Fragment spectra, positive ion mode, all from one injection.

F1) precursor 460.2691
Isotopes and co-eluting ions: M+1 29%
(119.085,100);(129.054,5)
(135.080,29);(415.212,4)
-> Level 4: C26H38NO6+. Observed at 1.3 min. Energy setting: 30.
Annotated peaks: 119.085 C9H11+; 129.054 C6H9O3+; 135.080 C9H11O+; 415.212 C24H31O6+

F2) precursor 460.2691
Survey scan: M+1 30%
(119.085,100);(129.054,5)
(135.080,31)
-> Formula only (level 4): ion C26H38NO6+; adduct uncertain. Observed at 1.4 min. Energy setting: 30.
Annotated peaks: 119.085 C9H11+; 129.054 C6H9O3+; 135.080 C9H11O+

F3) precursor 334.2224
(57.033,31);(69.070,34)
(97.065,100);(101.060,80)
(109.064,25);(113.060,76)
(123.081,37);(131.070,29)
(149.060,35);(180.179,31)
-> The ion is C16H32NO6+. Observed at 1.4 min. Energy setting: 30.
Annotated peaks: 57.033 C3H5O+; 69.070 C5H9+; 97.065 C6H9O+; 101.060 C5H9O2+; 109.064 C7H9O+; 113.060 C6H9O2+; 123.081 C8H11O+; 131.070 C6H11O3+; 149.060 C9H9O2+

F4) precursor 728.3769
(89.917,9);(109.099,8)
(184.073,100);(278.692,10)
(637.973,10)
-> No annotation. Observed at 1.3 min. Energy setting: 30.

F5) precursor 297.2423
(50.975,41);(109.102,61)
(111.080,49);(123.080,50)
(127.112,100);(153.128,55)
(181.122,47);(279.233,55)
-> The ion is C18H33O3+. Observed at 1.3 min. Energy setting: 30.
Candidates for C18H32O3 [M+H]+, with the chance of each: octanoyl dec-9-enoate, C=CCCCCCCCC(=O)OC(=O)CCCCCCC, p=4%; 2-octanoyl-3-oxodecanal, CCCCCCCC(=O)C(C=O)C(=O)CCCCCCC, p=4%; not listed, p=92%
Annotated peaks: 109.102 C8H13+; 111.080 C7H11O+; 123.080 C8H11O+; 127.112 C8H15O+; 153.128 C10H17O+; 181.122 C11H17O2+

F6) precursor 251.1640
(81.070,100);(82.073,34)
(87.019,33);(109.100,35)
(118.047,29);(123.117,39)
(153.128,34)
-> The ion is C15H23O3+. Observed at 1.2 min. Energy setting: 30.
Annotated peaks: 81.070 C6H9+; 109.100 C8H13+; 123.117 C9H15+; 153.128 C10H17O+

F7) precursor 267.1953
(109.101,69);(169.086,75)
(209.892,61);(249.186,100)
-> The ion is C16H27O3+. Observed at 1.3 min. Energy setting: 30.
Annotated peaks: 109.101 C8H13+; 169.086 C9H13O3+; 249.186 C16H25O2+

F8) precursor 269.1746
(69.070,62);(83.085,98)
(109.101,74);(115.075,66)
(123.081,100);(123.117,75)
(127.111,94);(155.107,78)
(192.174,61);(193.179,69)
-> The ion is C15H25O4+. Observed at 1.3 min. Energy setting: 30.
Annotated peaks: 69.070 C5H9+; 83.085 C6H11+; 109.101 C8H13+; 115.075 C6H11O2+; 123.081 C8H11O+; 123.117 C9H15+; 127.111 C8H15O+; 155.107 C9H15O2+

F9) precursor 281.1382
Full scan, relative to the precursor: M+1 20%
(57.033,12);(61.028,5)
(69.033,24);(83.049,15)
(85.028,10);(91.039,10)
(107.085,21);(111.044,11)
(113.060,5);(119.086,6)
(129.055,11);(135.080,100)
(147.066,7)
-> The ion is C15H21O5+. Observed at 1.3 min. Energy setting: 30.
Candidates for C15H22O6 [M+H-H2O]+, with the chance of each: Cc1ccc(C2OC(CO)C(O)C(C(O)CO)O2)cc1C, p=27%; Cc1ccc(C2OCC(O)C(C(O)C(O)CO)O2)cc1C, p=9%; Cc1ccc(C2OCC(O)C(C(O)C(O)CO)O2)c(C)c1, p=7%; not listed, p=57%
Annotated peaks: 57.033 C3H5O+; 61.028 C2H5O2+; 69.033 C4H5O+; 83.049 C5H7O+; 85.028 C4H5O2+; 91.039 C3H7O3+; 107.085 C8H11+; 111.044 C6H7O2+; 113.060 C6H9O2+; 119.086 C9H11+; 129.055 C6H9O3+; 135.080 C9H11O+; 147.066 C6H11O4+

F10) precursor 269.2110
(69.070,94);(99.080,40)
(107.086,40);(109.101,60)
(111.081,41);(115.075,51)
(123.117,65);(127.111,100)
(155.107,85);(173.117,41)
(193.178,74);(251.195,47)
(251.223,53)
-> The ion is C16H29O3+. Observed at 1.2 min. Energy setting: 30.
Annotated peaks: 69.070 C5H9+; 99.080 C6H11O+; 107.086 C8H11+; 109.101 C8H13+; 111.081 C7H11O+; 115.075 C6H11O2+; 123.117 C9H15+; 127.111 C8H15O+; 155.107 C9H15O2+; 173.117 C9H17O3+

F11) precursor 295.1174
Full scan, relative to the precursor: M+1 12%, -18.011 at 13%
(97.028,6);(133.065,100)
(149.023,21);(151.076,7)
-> The ion is C15H19O6+. Observed at 1.2 min. Energy setting: 30.
Annotated peaks: 97.028 C5H5O2+; 133.065 C9H9O+; 149.023 C8H5O3+; 151.076 C9H11O2+

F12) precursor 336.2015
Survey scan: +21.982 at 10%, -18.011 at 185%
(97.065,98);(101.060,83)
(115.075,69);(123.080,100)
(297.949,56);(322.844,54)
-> The ion is C15H30NO7+. Observed at 1.3 min. Energy setting: 30.
Annotated peaks: 97.065 C6H9O+; 101.060 C5H9O2+; 115.075 C6H11O2+; 123.080 C8H11O+

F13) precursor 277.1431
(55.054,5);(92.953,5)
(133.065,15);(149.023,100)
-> The ion is C16H21O4+. Observed at 1.2 min. Energy setting: 30.
Annotated peaks: 55.054 C4H7+; 133.065 C9H9O+; 149.023 C8H5O3+

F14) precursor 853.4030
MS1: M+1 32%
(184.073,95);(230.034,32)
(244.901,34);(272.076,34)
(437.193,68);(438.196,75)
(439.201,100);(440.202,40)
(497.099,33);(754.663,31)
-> No annotation. Observed at 1.3 min. Energy setting: 30.

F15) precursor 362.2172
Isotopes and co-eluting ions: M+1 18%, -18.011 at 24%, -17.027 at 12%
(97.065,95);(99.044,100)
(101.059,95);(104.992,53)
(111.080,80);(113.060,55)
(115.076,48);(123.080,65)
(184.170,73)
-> The ion is C17H32NO7+. Observed at 1.3 min. Energy setting: 30.
Annotated peaks: 97.065 C6H9O+; 99.044 C5H7O2+; 101.059 C5H9O2+; 111.080 C7H11O+; 113.060 C6H9O2+; 115.076 C6H11O2+; 123.080 C8H11O+; 184.170 C11H22NO+

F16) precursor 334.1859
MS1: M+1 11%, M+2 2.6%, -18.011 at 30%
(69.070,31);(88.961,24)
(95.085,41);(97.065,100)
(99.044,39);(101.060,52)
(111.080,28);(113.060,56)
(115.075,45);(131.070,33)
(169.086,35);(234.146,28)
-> The ion is C15H28NO7+. Observed at 1.3 min. Energy setting: 30.
Annotated peaks: 69.070 C5H9+; 95.085 C7H11+; 97.065 C6H9O+; 99.044 C5H7O2+; 101.060 C5H9O2+; 111.080 C7H11O+; 113.060 C6H9O2+; 115.075 C6H11O2+; 131.070 C6H11O3+; 169.086 C9H13O3+

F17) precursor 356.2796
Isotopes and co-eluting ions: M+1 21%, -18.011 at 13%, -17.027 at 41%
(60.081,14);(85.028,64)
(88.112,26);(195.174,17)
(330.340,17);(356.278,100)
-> The ion is C20H38NO4+. Observed at 1.3 min. Energy setting: 30.
Annotated peaks: 60.081 C3H10N+; 85.028 C4H5O2+; 88.112 C5H14N+; 195.174 C13H23O+; 356.278 C20H38NO4+ precursor

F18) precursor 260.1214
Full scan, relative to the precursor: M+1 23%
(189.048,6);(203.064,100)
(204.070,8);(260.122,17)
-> Precursor ion composition C14H18N3S+; no structure assigned. Observed at 1.2 min. Energy setting: 30.
Annotated peaks: 189.048 C10H9N2S+; 203.064 C11H11N2S+; 260.122 C14H18N3S+ precursor

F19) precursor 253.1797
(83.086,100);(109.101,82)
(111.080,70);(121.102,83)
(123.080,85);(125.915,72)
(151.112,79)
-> The ion is C15H25O3+. Observed at 1.2 min. Energy setting: 30.
Candidates for C15H24O3 [M+H]+, with the chance of each: 2-Hydroxyisodavanone D, C=CC1(C)CCC(C(C)C(=O)C=CC(C)(C)O)O1, p=22%; C=CC1(C)CCC(C(C)C2C=CC(C)(C)OO2)O1, p=6%; not listed, p=72%
Annotated peaks: 83.086 C6H11+; 109.101 C8H13+; 111.080 C7H11O+; 121.102 C9H13+; 123.080 C8H11O+; 151.112 C10H15O+

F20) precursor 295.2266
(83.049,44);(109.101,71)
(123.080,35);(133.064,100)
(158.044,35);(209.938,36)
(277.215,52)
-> The ion is C18H31O3+. Observed at 1.3 min. Energy setting: 30.
Annotated peaks: 83.049 C5H7O+; 109.101 C8H13+; 123.080 C8H11O+; 133.064 C9H9O+; 277.215 C18H29O2+

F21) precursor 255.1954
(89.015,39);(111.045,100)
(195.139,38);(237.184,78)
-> The ion is C15H27O3+. Observed at 1.3 min. Energy setting: 30.
Annotated peaks: 111.045 C6H7O2+; 237.184 C15H25O2+

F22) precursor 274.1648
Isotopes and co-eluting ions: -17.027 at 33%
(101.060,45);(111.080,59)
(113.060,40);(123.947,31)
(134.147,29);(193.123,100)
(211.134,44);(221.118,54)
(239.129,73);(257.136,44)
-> Ion C13H24NO5+, likely [M+NH4]+ of C13H20O5; structure open. Observed at 1.3 min. Energy setting: 30.
Candidates for C13H20O5 [M+NH4]+, with the chance of each: CC1CC(C)(C2OC(=O)C(C)C(O)C2C)OC1=O, p=19%; CC(=O)C1(C)CC2(O)CC(C)(C(C)=O)OC2(C)O1, p=8%; not listed, p=73%
Annotated peaks: 101.060 C5H9O2+; 111.080 C7H11O+; 113.060 C6H9O2+; 193.123 C12H17O2+; 221.118 C13H17O3+

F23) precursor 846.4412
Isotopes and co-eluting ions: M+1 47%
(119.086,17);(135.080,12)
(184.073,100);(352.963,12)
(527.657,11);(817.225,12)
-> Unassigned. Observed at 1.4 min. Energy setting: 30.

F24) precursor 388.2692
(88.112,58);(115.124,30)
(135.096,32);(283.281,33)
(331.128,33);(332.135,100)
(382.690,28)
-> Unknown. Observed at 1.2 min. Energy setting: 30.

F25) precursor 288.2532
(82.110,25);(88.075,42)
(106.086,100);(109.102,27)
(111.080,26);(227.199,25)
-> Lauryl diethanolamide, CCCCCCCCCCCC(=O)N(CCO)CCO or a close isomer (C16H33NO3, [M+H]+). Observed at 1.4 min. Energy setting: 30.
Candidates for C16H33NO3 [M+H]+, with the chance of each: Lauryl diethanolamide, CCCCCCCCCCCC(=O)N(CCO)CCO, p=15%; not listed, p=85%
Annotated peaks: 88.075 C4H10NO+; 106.086 C4H12NO2+; 109.102 C8H13+; 111.080 C7H11O+; 227.199 C14H27O2+

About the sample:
Acquired on: Thermo Orbitrap ID-X Tribrid
Study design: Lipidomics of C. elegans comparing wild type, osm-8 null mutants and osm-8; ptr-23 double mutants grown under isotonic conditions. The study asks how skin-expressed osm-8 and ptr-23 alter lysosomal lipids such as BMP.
Run type: pooled QC
Method: positive mode lipidomics, C18
Sample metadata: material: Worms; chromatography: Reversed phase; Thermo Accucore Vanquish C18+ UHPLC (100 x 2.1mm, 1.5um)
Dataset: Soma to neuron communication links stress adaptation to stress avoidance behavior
